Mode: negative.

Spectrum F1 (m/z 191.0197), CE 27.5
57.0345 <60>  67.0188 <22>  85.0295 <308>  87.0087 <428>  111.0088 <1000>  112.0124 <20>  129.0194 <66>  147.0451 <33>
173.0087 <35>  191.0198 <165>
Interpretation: Putatively Citric acid (C6H8O7, [M-H]-): O=C(O)CC(O)(CC(=O)O)C(=O)O. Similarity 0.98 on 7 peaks.
Annotated peaks: m/z 57.0345 C3H5O- loss of C3H2O6 | m/z 85.0295 C4H5O2- loss of C2H2O5 | m/z 87.0087 C3H3O3- loss of C3H4O4 | m/z 111.0088 C5H3O3- loss of CH4O4 | m/z 129.0194 C5H5O4- loss of CH2O3 | m/z 173.0087 C6H5O6- loss of H2O | m/z 191.0198 C6H7O7- (precursor)

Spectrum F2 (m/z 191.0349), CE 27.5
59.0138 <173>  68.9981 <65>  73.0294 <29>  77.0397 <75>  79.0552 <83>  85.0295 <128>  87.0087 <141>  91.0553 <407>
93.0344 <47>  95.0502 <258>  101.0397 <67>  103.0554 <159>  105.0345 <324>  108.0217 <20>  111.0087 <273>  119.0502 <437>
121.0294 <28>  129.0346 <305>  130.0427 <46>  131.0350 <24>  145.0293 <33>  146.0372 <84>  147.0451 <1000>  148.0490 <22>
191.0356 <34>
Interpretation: Ion formula C10H7O4-; adduct and structure open. (p = 1.00).
Annotated peaks: m/z 59.0138 C2H3O2- loss of C8H4O2 | m/z 68.9981 C3HO2- loss of C7H6O2 | m/z 77.0397 C6H5- loss of C4H2O4 | m/z 87.0087 C3H3O3- loss of C7H4O | m/z 91.0553 C7H7- loss of C3O4 | m/z 93.0344 C6H5O- loss of C4H2O3 | m/z 101.0397 C8H5- loss of C2H2O4 | m/z 103.0554 C8H7- loss of C2O4 | m/z 105.0345 C7H5O- loss of C3H2O3 | m/z 111.0087 C5H3O3- loss of C5H4O | m/z 119.0502 C8H7O- loss of C2O3 | m/z 129.0346 C9H5O- loss of CH2O3 | m/z 147.0451 C9H7O2- loss of CO2 | m/z 191.0356 C10H7O4- (precursor)

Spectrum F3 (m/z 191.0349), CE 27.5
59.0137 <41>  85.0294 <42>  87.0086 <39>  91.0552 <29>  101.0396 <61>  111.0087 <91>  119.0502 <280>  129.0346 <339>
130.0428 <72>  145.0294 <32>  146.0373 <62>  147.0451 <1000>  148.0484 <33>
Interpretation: Ion formula C10H7O4-; adduct and structure open. (p = 1.00).
Annotated peaks: m/z 59.0137 C2H3O2- loss of C8H4O2 | m/z 101.0396 C8H5- loss of C2H2O4 | m/z 111.0087 C5H3O3- loss of C5H4O | m/z 119.0502 C8H7O- loss of C2O3 | m/z 129.0346 C9H5O- loss of CH2O3 | m/z 147.0451 C9H7O2- loss of CO2
